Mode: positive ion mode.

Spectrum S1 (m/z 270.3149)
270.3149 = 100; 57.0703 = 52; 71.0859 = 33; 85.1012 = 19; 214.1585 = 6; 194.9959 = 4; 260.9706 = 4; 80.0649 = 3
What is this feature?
Ion formula C18H40N+; adduct and structure open. Class: Organonitrogen compounds. Elutes at 410 s.
Peaks:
  57.0703 = C4H9+
  71.0859 = C5H11+
  85.1012 = C6H13+
  270.3149 = C18H40N+ (precursor)

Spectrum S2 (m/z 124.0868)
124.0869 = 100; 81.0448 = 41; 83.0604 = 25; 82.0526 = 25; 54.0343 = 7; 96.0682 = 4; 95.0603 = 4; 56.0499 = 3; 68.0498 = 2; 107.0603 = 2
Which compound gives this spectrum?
Ion formula C6H10N3+; adduct and structure open. Elutes at 605 s.
Peaks:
  54.0343 = C3H4N+ (C3H6N2 lost)
  56.0499 = C3H6N+ (C3H4N2 lost)
  68.0498 = C4H6N+ (C2H4N2 lost)
  81.0448 = C4H5N2+ (C2H5N lost)
  83.0604 = C4H7N2+ (C2H3N lost)
  95.0603 = C5H7N2+ (CH3N lost)
  107.0603 = C6H7N2+ (NH3 lost)
  124.0869 = C6H10N3+ (precursor)

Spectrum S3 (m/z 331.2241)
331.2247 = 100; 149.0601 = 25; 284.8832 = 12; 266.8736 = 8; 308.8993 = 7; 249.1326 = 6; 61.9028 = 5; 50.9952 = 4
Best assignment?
No confident match or formula. Elutes at 407 s.

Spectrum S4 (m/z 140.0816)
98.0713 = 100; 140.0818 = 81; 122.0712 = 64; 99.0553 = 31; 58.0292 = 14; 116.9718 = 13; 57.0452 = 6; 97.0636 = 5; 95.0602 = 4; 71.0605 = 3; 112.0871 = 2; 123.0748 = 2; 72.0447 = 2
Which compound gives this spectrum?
Ion formula C6H10N3O+; adduct and structure open. Class: Organonitrogen compounds. Elutes at 582 s.
Peaks:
  57.0452 = C2H5N2+ (C4H5NO lost)
  58.0292 = C2H4NO+ (C4H6N2 lost)
  98.0713 = C4H8N3+ (C2H2O lost)
  99.0553 = C4H7N2O+ (C2H3N lost)
  122.0712 = C6H8N3+ (H2O lost)
  140.0818 = C6H10N3O+ (precursor)

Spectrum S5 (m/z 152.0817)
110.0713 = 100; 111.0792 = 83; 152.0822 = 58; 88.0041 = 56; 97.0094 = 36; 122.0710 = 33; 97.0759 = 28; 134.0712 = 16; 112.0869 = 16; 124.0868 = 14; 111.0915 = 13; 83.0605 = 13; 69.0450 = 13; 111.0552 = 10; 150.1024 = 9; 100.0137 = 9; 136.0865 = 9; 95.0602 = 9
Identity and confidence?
Ion formula C7H10N3O+; adduct and structure open. Elutes at 605 s.
Peaks:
  69.0450 = C3H5N2+ (C4H5NO lost)
  83.0605 = C4H7N2+ (C3H3NO lost)
  95.0602 = C5H7N2+ (C2H3NO lost)
  97.0759 = C5H9N2+ (C2HNO lost)
  110.0713 = C5H8N3+ (C2H2O lost)
  111.0552 = C5H7N2O+ (C2H3N lost)
  122.0710 = C6H8N3+ (CH2O lost)
  124.0868 = C6H10N3+ (CO lost)
  134.0712 = C7H8N3+ (H2O lost)
  152.0822 = C7H10N3O+ (precursor)

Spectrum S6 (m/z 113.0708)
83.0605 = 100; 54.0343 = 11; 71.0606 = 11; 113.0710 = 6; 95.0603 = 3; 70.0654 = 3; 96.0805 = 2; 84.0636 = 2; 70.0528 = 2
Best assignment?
Ion formula C5H9N2O+; adduct and structure open. Elutes at 604 s.
Candidates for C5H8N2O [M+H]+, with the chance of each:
  2H-pyrimidin-1-ylmethanol, OCN1C=CC=NC1 0.24
  N#CCCN1COC1 (in silico) 0.03
  not listed 0.73
Peaks:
  54.0343 = C3H4N+ (C2H5NO lost)
  71.0606 = C3H7N2+ (C2H2O lost)
  83.0605 = C4H7N2+ (CH2O lost)
  113.0710 = C5H9N2O+ (precursor)

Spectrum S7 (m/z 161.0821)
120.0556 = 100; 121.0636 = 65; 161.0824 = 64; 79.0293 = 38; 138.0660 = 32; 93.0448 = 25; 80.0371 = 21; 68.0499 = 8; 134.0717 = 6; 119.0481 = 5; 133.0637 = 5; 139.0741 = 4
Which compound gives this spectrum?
Ion formula C8H9N4+; adduct and structure open. Elutes at 584 s.
Peaks:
  68.0499 = C4H6N+ (C4H3N3 lost)
  79.0293 = C4H3N2+ (C4H6N2 lost)
  80.0371 = C4H4N2+•
  93.0448 = C5H5N2+ (C3H4N2 lost)
  120.0556 = C6H6N3+ (C2H3N lost)
  121.0636 = C6H7N3+•
  134.0717 = C7H8N3+ (HCN lost)
  161.0824 = C8H9N4+ (precursor)

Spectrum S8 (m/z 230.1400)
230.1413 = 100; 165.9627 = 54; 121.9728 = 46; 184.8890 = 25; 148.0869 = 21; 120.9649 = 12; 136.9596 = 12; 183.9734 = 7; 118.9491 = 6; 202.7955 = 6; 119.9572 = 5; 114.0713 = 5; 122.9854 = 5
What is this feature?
Unknown. Elutes at 524 s.

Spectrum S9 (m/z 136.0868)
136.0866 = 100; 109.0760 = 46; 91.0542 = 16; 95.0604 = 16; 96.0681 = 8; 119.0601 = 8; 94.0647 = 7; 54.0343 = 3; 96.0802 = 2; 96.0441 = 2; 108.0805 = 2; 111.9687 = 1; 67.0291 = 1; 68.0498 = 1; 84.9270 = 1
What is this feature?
Ion formula C7H10N3+; adduct and structure open. Elutes at 543 s.
Peaks:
  54.0343 = C3H4N+ (C4H6N2 lost)
  94.0647 = C6H8N+ (CH2N2 lost)
  95.0604 = C5H7N2+ (C2H3N lost)
  96.0802 = C6H10N+ (CN2 lost)
  109.0760 = C6H9N2+ (HCN lost)
  119.0601 = C7H7N2+ (NH3 lost)
  136.0866 = C7H10N3+ (precursor)

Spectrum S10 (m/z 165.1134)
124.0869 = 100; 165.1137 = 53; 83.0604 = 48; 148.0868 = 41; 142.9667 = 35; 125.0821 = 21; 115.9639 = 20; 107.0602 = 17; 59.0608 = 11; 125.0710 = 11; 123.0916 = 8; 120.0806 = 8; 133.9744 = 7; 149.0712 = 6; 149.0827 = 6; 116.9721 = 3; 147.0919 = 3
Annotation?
Ion formula C8H13N4+; adduct and structure open. Elutes at 509 s.
Peaks:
  59.0608 = C2H7N2+
  83.0604 = C4H7N2+ (C4H6N2 lost)
  107.0602 = C6H7N2+ (C2H6N2 lost)
  123.0916 = C7H11N2+ (CH2N2 lost)
  124.0869 = C6H10N3+ (C2H3N lost)
  125.0821 = C5H9N4+ (C3H4 lost)
  148.0868 = C8H10N3+ (NH3 lost)
  149.0827 = C7H9N4+ (CH4 lost)
  165.1137 = C8H13N4+ (precursor)

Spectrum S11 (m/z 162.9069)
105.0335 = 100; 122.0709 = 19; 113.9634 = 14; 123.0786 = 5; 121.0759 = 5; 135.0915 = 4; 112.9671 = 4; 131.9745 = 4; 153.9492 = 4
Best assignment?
No annotation. Elutes at 525 s.

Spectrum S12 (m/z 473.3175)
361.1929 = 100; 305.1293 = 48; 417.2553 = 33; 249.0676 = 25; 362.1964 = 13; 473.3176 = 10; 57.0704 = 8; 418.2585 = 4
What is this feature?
C29H46O3P+; most likely C29H45O3P as [M+H]+. No structure assigned. Class: Benzene and substituted derivatives. Elutes at 530 s.
Candidates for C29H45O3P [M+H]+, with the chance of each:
  CC(C)(C)c1ccc(OP(C)(=O)Oc2ccc(C(C)(C)C)cc2C(C)(C)C)c(C(C)(C)C)c1 0.25
  bis(2,4-ditert-butylphenyl) methyl phosphite, COP(Oc1ccc(C(C)(C)C)cc1C(C)(C)C)Oc1ccc(C(C)(C)C)cc1C(C)(C)C 0.14
  Cc1cc(C(C)(C)C)c(OP(O)Oc2ccc(C(C)(C)C)cc2C(C)(C)C)c(C(C)(C)C)c1 0.11
  not listed 0.50
Peaks:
  57.0704 = C4H9+
  249.0676 = C13H14O3P+
  305.1293 = C17H22O3P+
  361.1929 = C21H30O3P+
  417.2553 = C25H38O3P+ (C4H8 lost)
  473.3176 = C29H46O3P+ (precursor)

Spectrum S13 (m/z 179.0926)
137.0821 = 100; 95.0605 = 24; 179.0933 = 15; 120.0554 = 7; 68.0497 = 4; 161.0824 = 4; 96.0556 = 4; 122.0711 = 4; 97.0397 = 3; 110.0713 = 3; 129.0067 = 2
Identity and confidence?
Ion formula C8H11N4O+; adduct and structure open. Elutes at 602 s.
Peaks:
  68.0497 = C4H6N+
  95.0605 = C5H7N2+ (C3H4N2O lost)
  120.0554 = C6H6N3+ (C2H5NO lost)
  137.0821 = C6H9N4+ (C2H2O lost)
  179.0933 = C8H11N4O+ (precursor)

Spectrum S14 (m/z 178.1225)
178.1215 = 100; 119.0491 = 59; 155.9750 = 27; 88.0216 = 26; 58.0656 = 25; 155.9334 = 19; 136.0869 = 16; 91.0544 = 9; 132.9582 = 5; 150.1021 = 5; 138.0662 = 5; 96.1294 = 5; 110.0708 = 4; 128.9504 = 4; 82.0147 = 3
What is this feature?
Ion formula C11H16NO+; adduct and structure open. Elutes at 519 s.
Candidates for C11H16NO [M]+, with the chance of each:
  trimethyl(phenacyl)azanium, C[N+](C)(C)CC(=O)c1ccccc1 0.40
  (2-formylphenyl)methyl-trimethylazanium, C[N+](C)(C)Cc1ccccc1C=O 0.14
  (3-formylphenyl)methyl-trimethylazanium, C[N+](C)(C)Cc1cccc(C=O)c1 0.10
  (4-formylphenyl)methyl-trimethylazanium, C[N+](C)(C)Cc1ccc(C=O)cc1 0.03
  not listed 0.33
Peaks:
  58.0656 = C3H8N+
  91.0544 = C7H7+ (C4H9NO lost)
  119.0491 = C8H7O+ (C3H9N lost)
  178.1215 = C11H16NO+ (precursor)

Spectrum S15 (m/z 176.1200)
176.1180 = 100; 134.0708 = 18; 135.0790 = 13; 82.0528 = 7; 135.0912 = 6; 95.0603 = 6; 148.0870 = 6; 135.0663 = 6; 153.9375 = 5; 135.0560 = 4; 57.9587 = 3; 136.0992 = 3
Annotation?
Ion formula C10H14N3+; adduct and structure open. Elutes at 558 s.
Peaks:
  95.0603 = C5H7N2+ (C5H7N lost)
  134.0708 = C7H8N3+ (C3H6 lost)
  135.0790 = C7H9N3+•
  135.0912 = C8H11N2+ (C2H3N lost)
  136.0992 = C8H12N2+•
  148.0870 = C8H10N3+ (C2H4 lost)
  176.1180 = C10H14N3+ (precursor)

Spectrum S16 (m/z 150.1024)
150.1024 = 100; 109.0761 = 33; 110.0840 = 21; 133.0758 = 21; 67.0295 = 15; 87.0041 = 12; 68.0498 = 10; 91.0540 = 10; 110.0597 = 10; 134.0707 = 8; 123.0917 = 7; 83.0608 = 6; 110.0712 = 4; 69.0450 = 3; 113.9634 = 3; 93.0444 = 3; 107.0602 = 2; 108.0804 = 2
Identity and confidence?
Ion formula C8H12N3+; adduct and structure open. Elutes at 573 s.
Peaks:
  67.0295 = C3H3N2+ (C5H9N lost)
  68.0498 = C4H6N+ (C4H6N2 lost)
  69.0450 = C3H5N2+ (C5H7N lost)
  83.0608 = C4H7N2+ (C4H5N lost)
  91.0540 = C7H7+ (CH5N3 lost)
  93.0444 = C5H5N2+ (C3H7N lost)
  107.0602 = C6H7N2+ (C2H5N lost)
  108.0804 = C7H10N+ (CH2N2 lost)
  109.0761 = C6H9N2+ (C2H3N lost)
  110.0712 = C5H8N3+ (C3H4 lost)
  123.0917 = C7H11N2+ (HCN lost)
  133.0758 = C8H9N2+ (NH3 lost)
  134.0707 = C7H8N3+ (CH4 lost)
  150.1024 = C8H12N3+ (precursor)

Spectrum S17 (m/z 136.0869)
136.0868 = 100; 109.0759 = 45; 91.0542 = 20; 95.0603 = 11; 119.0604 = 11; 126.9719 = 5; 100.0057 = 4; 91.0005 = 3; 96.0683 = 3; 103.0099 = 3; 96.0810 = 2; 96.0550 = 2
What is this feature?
Ion formula C7H10N3+; adduct and structure open. Elutes at 510 s.
Peaks:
  95.0603 = C5H7N2+ (C2H3N lost)
  96.0550 = C4H6N3+ (C3H4 lost)
  96.0810 = C6H10N+ (CN2 lost)
  109.0759 = C6H9N2+ (HCN lost)
  119.0604 = C7H7N2+ (NH3 lost)
  136.0868 = C7H10N3+ (precursor)

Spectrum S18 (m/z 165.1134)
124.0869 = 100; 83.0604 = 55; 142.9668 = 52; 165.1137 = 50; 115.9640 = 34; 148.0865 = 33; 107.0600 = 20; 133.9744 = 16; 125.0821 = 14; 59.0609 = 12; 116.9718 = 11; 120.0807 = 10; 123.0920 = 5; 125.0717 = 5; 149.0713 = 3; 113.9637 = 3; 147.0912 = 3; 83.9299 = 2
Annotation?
Ion formula C8H13N4+; adduct and structure open. Elutes at 476 s.
Peaks:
  59.0609 = C2H7N2+
  83.0604 = C4H7N2+ (C4H6N2 lost)
  107.0600 = C6H7N2+ (C2H6N2 lost)
  123.0920 = C7H11N2+ (CH2N2 lost)
  124.0869 = C6H10N3+ (C2H3N lost)
  125.0821 = C5H9N4+ (C3H4 lost)
  148.0865 = C8H10N3+ (NH3 lost)
  165.1137 = C8H13N4+ (precursor)

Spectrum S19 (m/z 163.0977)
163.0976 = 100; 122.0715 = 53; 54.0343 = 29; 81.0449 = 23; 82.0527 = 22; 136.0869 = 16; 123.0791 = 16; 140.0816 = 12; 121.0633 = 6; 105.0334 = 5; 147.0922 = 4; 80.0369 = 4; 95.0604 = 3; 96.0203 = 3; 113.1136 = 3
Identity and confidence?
Ion formula C8H11N4+; adduct and structure open. Elutes at 577 s.
Peaks:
  54.0343 = C3H4N+
  81.0449 = C4H5N2+ (C4H6N2 lost)
  95.0604 = C5H7N2+ (C3H4N2 lost)
  121.0633 = C6H7N3+•
  122.0715 = C6H8N3+ (C2H3N lost)
  123.0791 = C6H9N3+•
  136.0869 = C7H10N3+ (HCN lost)
  163.0976 = C8H11N4+ (precursor)

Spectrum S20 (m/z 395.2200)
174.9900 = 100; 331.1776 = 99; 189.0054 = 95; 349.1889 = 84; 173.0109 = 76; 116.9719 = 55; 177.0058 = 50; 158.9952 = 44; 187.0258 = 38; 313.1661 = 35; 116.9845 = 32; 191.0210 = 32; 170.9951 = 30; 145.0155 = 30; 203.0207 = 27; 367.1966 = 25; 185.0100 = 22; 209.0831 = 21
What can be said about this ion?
No confident match or formula. Elutes at 484 s.

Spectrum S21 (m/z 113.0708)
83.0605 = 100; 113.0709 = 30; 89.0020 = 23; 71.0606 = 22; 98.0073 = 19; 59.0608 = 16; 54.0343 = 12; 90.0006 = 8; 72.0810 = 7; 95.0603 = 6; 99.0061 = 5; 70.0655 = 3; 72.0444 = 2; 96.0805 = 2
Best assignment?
Ion formula C5H9N2O+; adduct and structure open. Elutes at 574 s.
Candidates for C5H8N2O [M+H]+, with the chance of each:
  2H-pyrimidin-1-ylmethanol, OCN1C=CC=NC1 0.23
  N#CCCN1COC1 (in silico) 0.03
  not listed 0.74
Peaks:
  54.0343 = C3H4N+ (C2H5NO lost)
  59.0608 = C2H7N2+ (C3H2O lost)
  71.0606 = C3H7N2+ (C2H2O lost)
  83.0605 = C4H7N2+ (CH2O lost)
  95.0603 = C5H7N2+ (H2O lost)
  113.0709 = C5H9N2O+ (precursor)

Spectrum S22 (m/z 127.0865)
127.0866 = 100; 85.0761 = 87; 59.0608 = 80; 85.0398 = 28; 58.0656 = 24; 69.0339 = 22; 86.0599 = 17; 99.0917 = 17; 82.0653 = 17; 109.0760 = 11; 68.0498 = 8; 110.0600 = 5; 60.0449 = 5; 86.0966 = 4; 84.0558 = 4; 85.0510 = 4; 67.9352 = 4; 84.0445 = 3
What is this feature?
Ion formula C6H11N2O+; adduct and structure open. Elutes at 532 s.
Peaks:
  58.0656 = C3H8N+ (C3H3NO lost)
  59.0608 = C2H7N2+ (C4H4O lost)
  60.0449 = C2H6NO+ (C4H5N lost)
  68.0498 = C4H6N+ (C2H5NO lost)
  69.0339 = C4H5O+ (C2H6N2 lost)
  82.0653 = C5H8N+ (CH3NO lost)
  85.0398 = C3H5N2O+ (C3H6 lost)
  85.0761 = C4H9N2+ (C2H2O lost)
  86.0599 = C4H8NO+ (C2H3N lost)
  99.0917 = C5H11N2+ (CO lost)
  109.0760 = C6H9N2+ (H2O lost)
  110.0600 = C6H8NO+ (NH3 lost)
  127.0866 = C6H11N2O+ (precursor)

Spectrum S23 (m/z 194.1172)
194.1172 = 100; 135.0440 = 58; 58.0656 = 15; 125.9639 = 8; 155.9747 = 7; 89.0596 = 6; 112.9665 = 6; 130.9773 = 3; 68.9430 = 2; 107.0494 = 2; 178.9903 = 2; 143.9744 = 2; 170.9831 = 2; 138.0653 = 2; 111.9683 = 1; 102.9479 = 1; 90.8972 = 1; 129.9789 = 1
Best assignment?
Ion formula C11H16NO2+; adduct and structure open. Elutes at 475 s.
Peaks:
  58.0656 = C3H8N+
  135.0440 = C8H7O2+ (C3H9N lost)
  194.1172 = C11H16NO2+ (precursor)

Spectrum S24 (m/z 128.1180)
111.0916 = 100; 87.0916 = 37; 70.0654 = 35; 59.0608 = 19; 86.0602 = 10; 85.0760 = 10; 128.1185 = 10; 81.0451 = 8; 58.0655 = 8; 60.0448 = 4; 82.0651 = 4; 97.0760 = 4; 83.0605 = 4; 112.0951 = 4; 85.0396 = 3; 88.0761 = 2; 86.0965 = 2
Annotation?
Ion formula C6H14N3+; adduct and structure open. Elutes at 587 s.
Peaks:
  58.0655 = C3H8N+ (C3H6N2 lost)
  59.0608 = C2H7N2+ (C4H7N lost)
  70.0654 = C4H8N+ (C2H6N2 lost)
  82.0651 = C5H8N+ (CH6N2 lost)
  85.0760 = C4H9N2+ (C2H5N lost)
  87.0916 = C4H11N2+ (C2H3N lost)
  97.0760 = C5H9N2+ (CH5N lost)
  111.0916 = C6H11N2+ (NH3 lost)
  128.1185 = C6H14N3+ (precursor)

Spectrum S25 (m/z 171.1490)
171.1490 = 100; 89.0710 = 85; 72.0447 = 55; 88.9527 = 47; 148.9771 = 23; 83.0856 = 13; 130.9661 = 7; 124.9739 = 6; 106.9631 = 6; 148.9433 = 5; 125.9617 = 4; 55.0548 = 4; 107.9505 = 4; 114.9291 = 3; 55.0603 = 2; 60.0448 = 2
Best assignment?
Ion formula C9H19N2O+; adduct and structure open. Elutes at 420 s.
Candidates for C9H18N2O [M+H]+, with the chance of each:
  3-Cyclohexyl-1,1-dimethylurea, CN(C)C(=O)NC1CCCCC1 0.37
  not listed 0.63
Peaks:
  55.0548 = C4H7+
  72.0447 = C3H6NO+ (C6H13N lost)
  83.0856 = C6H11+ (C3H8N2O lost)
  89.0710 = C3H9N2O+ (C6H10 lost)
  171.1490 = C9H19N2O+ (precursor)

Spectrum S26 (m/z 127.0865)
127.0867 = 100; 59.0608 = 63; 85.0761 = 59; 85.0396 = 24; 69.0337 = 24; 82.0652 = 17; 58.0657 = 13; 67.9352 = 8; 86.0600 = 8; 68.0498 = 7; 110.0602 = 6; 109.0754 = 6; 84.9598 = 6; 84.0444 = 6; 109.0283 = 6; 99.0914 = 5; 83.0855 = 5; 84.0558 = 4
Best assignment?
Ion formula C6H11N2O+; adduct and structure open. Elutes at 502 s.
Peaks:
  58.0657 = C3H8N+ (C3H3NO lost)
  59.0608 = C2H7N2+ (C4H4O lost)
  68.0498 = C4H6N+ (C2H5NO lost)
  69.0337 = C4H5O+ (C2H6N2 lost)
  82.0652 = C5H8N+ (CH3NO lost)
  84.0444 = C4H6NO+ (C2H5N lost)
  85.0396 = C3H5N2O+ (C3H6 lost)
  85.0761 = C4H9N2+ (C2H2O lost)
  86.0600 = C4H8NO+ (C2H3N lost)
  99.0914 = C5H11N2+ (CO lost)
  109.0754 = C6H9N2+ (H2O lost)
  110.0602 = C6H8NO+ (NH3 lost)
  127.0867 = C6H11N2O+ (precursor)

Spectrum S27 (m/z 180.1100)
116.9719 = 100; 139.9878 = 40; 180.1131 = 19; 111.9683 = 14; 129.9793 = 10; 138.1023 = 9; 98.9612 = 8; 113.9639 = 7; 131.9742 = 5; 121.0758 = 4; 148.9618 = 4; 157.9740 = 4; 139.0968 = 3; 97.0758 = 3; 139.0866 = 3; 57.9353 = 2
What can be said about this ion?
Not annotated. Elutes at 552 s.

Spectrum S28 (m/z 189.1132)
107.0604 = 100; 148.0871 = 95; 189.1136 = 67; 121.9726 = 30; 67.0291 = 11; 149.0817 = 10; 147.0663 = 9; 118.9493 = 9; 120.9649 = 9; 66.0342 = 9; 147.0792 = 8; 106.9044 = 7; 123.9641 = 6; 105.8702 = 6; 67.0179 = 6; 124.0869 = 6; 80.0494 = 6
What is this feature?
Ion formula C10H13N4+; adduct and structure open. Elutes at 585 s.
Peaks:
  66.0342 = C4H4N+
  67.0291 = C3H3N2+
  80.0494 = C5H6N+
  107.0604 = C6H7N2+ (C4H6N2 lost)
  124.0869 = C6H10N3+ (C4H3N lost)
  147.0663 = C7H7N4+ (C3H6 lost)
  148.0871 = C8H10N3+ (C2H3N lost)
  149.0817 = C7H9N4+ (C3H4 lost)
  189.1136 = C10H13N4+ (precursor)

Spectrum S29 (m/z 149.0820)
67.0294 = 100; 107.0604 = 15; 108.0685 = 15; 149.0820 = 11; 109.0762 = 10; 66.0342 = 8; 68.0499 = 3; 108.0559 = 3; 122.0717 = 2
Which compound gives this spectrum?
Ion formula C7H9N4+; adduct and structure open. Elutes at 604 s.
Peaks:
  66.0342 = C4H4N+ (C3H5N3 lost)
  67.0294 = C3H3N2+ (C4H6N2 lost)
  107.0604 = C6H7N2+ (CH2N2 lost)
  108.0685 = C6H8N2+•
  109.0762 = C6H9N2+ (CN2 lost)
  149.0820 = C7H9N4+ (precursor)

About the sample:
Species: Homo sapiens
Instrument: Q Exactive
Preparation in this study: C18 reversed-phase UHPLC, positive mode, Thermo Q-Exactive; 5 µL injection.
Sample: time: 10:00; method: C18 reversed-phase, positive mode, Q Exactive
Dataset: SEED - - part 1 Jan 2018
Keywords: SEED, Human
